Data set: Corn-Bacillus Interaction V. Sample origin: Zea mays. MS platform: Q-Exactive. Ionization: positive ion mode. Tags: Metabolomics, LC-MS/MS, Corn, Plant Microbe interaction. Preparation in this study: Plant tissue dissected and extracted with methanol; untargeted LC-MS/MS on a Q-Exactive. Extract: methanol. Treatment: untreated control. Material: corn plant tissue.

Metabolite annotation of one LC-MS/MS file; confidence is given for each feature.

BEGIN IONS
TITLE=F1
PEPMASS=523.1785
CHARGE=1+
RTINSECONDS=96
85.029 6 C4H5O2+
97.030 4
124.019 4
163.029 5
163.041 24
164.034 100 C8H6NO3+
182.045 34 C8H8NO4+
END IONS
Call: Likely formula C20H27NO14 ([M+NH4]+, ion C20H31N2O14+). Confidence 0.91.
Ranked candidates for C20H27NO14 [M+NH4]+: DIBOA + O-Hex-Hex, O=C1C(OC2OC(CO)C(OC3OC(CO)C(O)C(O)C3O)C(O)C2O)Oc2ccccc2N1O 30%; other 70%

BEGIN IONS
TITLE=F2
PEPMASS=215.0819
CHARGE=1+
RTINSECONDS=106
86.060 1
139.063 1
140.071 2
142.066 2
144.081 1
169.076 100 C11H9N2+
170.080 15
197.071 2
215.082 87 C12H11N2O2+ precursor
END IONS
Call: Likely formula C12H10N2O2 ([M+H]+, ion C12H11N2O2+). Confidence 0.99.
Ranked candidates for C12H10N2O2 [M+H]+: 4,9-dihydro-3H-pyrido[3,4-b]indole-3-carboxylic acid, O=C(O)C1Cc2c([nH]c3ccccc23)C=N1 15%; 1H-perimidin-2-ylmethanediol, OC(O)C1=Nc2cccc3cccc(c23)N1 4%; 3,6-dihydropyrrolo[3,2-e]indol-2-ylmethyl formate, O=COCc1cc2c(ccc3[nH]ccc32)[nH]1 3%; other 78%

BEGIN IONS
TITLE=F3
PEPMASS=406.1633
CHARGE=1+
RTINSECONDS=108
76.022 8 C2H6NS+
81.071 8 C6H9+
84.045 9 C4H6NO+
98.097 12 C6H12N+
99.080 4
102.055 4 C4H8NO2+
113.042 4 C6H9S+
116.016 8 C4H6NOS+
130.050 7 C5H8NO3+
130.086 5 C6H12NO2+
131.087 5
144.011 6 C5H6NO2S+
156.086 19
156.104 15
157.068 10 C8H13OS+
162.022 23 C5H8NO3S+
166.050 5 C8H8NO3+
174.095 10 C8H16NOS+
179.049 8
209.117 11 C12H17O3+
216.069 7 C9H14NO3S+
244.058 16 C10H12O7+•
259.111 100 C11H19N2O3S+
260.114 16
261.112 4
274.128 4
323.196 6
331.132 5 C14H23N2O5S+
END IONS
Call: Likely formula C16H27N3O7S ([M+H]+, ion C16H28N3O7S+). Class: Carboxylic acids and derivatives. Confidence 0.90.
Ranked candidates for C16H27N3O7S [M+H]+: CCCC(CC=O)SCC(NC(=O)CCC(N)C(=O)O)C(=O)NCC(=O)O 37%; other 63%

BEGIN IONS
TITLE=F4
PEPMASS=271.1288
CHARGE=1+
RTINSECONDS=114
95.049 1
110.060 7 C6H8NO+
120.044 1
122.060 4
123.044 2
132.044 4
138.055 30 C7H8NO2+
139.059 3
150.055 4 C8H8NO2+
166.050 100 C8H8NO3+
167.054 11
194.045 18 C9H8NO4+
195.048 2
200.071 1
218.081 4
226.071 12 C10H12NO5+
227.074 2
254.102 1
END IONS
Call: Ion formula probably C12H19N2O5+. Confidence 0.52.

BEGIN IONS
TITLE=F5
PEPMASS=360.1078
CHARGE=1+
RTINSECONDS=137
84.960 2
85.028 3
86.097 4
97.029 2
112.076 3
117.033 2
127.039 2
135.044 6 C8H7O2+
145.029 7 C9H5O2+
145.052 1
146.034 1
152.071 4 C8H10NO2+
163.039 100 C9H7O3+
164.043 11
181.052 1
181.134 11
182.137 2
198.076 3
201.123 2
296.012 1
313.083 2
314.090 1
316.217 2
END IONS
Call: Composition C18H18NO7+; not identified further. Class: Carboxylic acids and derivatives. Confidence 1.00.

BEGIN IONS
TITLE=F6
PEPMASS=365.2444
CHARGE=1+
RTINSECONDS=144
84.045 3 C4H6NO+
85.029 7 C4H5O2+
86.097 4 C5H12N+
87.009 3 C3H3O3+
97.029 3
105.018 9 C3H5O4+
109.030 3
120.082 3
127.039 8 C6H7O3+
130.051 3
136.062 9
145.051 3
173.131 3
231.054 3
234.185 5 C15H24NO+
242.158 3
250.180 8 C15H24NO2+
260.164 8 C16H22NO2+
275.180 3
278.175 25 C16H24NO3+
279.178 7
296.185 7 C16H26NO4+
332.108 3
333.106 6
347.194 2
347.234 44 C20H31N2O3+
348.237 12
365.244 100 C20H33N2O4+ precursor
END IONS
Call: Composition C20H33N2O4+; not identified further. Confidence 0.97.

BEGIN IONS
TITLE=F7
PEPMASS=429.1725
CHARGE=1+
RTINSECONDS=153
85.029 7 C4H5O2+
86.097 2
87.008 2
89.060 2
97.028 3
105.018 6 C3H5O4+
109.029 6 C6H5O2+
121.065 3
127.039 8 C6H7O3+
130.086 1
145.050 3
147.044 3
147.080 49 C10H11O+
148.084 3
165.091 11 C10H13O2+
166.050 1
213.039 2
216.123 3
231.051 2
267.120 100 C12H20NaO5+
268.123 15
299.054 3
303.048 2
429.172 41 C18H30NaO10+ precursor
END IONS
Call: Likely formula C18H30O10 ([M+Na]+, ion C18H30NaO10+). Another ion of the same compound would help confirm this. Confidence 0.92.

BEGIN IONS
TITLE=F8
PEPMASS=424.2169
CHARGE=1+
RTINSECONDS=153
81.034 2
85.029 8 C4H5O2+
86.097 3
97.029 3
109.102 4 C8H13+
111.044 9 C6H7O2+
147.118 3
153.129 3
163.112 13 C11H15O+
166.052 8
176.034 7 C9H6NO3+
181.122 21 C11H17O2+
185.044 2
191.107 33 C12H15O2+
192.112 2
194.048 2
209.117 15 C12H17O3+
227.108 5 C15H15O2+
227.128 100 C12H19O4+
228.131 17
240.020 4
245.143 6
258.032 2
271.063 3
277.995 2
303.054 5
310.242 2
377.024 3
END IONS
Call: Likely formula C18H30O10 ([M+NH4]+, ion C18H34NO10+). Confidence 0.95.

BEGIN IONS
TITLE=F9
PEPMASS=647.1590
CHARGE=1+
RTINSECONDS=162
84.017 2
85.029 3 C4H5O2+
92.040 2
121.850 2
142.073 2
166.052 12
194.045 28
280.017 4
283.062 3 C7H16NaO10+
287.058 5
288.061 3
331.101 34
332.108 3
338.043 4 C18H10O7+•
339.051 5 C18H11O7+
341.212 4 C22H29O3+
377.024 10
395.039 4 C18H12NaO9+
610.302 3
647.158 100 C28H32NaO16+ precursor
END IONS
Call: [M+Na]+ of C28H32O16: COc1cc(-c2oc3cc(O)cc(O)c3c(=O)c2OCC2OC(OC3OC(C)C(O)C(O)C3O)C(O)C(O)C2O)ccc1O, or an isomer much like it. Class: Flavonoids. Confidence 0.92.

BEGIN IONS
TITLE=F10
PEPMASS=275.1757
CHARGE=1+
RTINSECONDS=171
132.068 1
168.139 2 C10H18NO+
200.165 7
210.951 2
230.121 1
257.165 24 C16H21N2O+
258.112 4
258.168 5
275.175 100 C16H23N2O2+ precursor
END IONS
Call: Composition C16H23N2O2+; not identified further. Confidence 0.97.

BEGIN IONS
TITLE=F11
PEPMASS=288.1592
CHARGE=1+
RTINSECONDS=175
90.977 13
151.123 7
173.096 9 C12H13O+
193.101 5 C15H13+
199.112 5 C14H15O+
211.076 13 C14H11O2+
215.110 4
216.078 8
220.938 4
224.083 14 C15H12O2+•
225.094 13
225.128 82 C16H17O+
226.131 17
227.072 7
227.107 18 C15H15O2+
229.090 10
230.096 4
241.126 4
242.094 65 C15H14O3+•
243.098 16
243.142 5
245.118 10 C15H17O3+
253.122 74 C17H17O2+
254.126 17
259.120 13 C15H17NO3+•
271.132 57 C17H19O3+
272.141 12 C17H20O3+•
288.159 100 C17H22NO3+ precursor
END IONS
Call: Ion formula probably C17H22NO3+. Confidence 0.80.

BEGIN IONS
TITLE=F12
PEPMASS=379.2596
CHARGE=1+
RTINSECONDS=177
84.045 7 C4H6NO+
84.081 3
86.097 4
120.082 3
130.051 5 C5H8NO3+
136.063 16 C7H8N2O+•
145.030 3
152.072 4
163.039 66 C9H7O3+
207.114 4
232.172 4
242.157 3
260.168 9
264.195 15 C16H26NO2+
265.203 3
278.175 20 C16H24NO3+
279.184 3
290.141 4
291.142 3
292.190 17 C17H26NO3+
310.168 4
310.201 100 C17H28NO4+
311.204 27
348.220 3
361.249 36 C21H33N2O3+
362.207 3
362.259 10 C21H34N2O3+•
379.260 91 C21H35N2O4+ precursor
END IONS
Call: Best formula C21H34N2O4 as [M+H]+; not identified further.
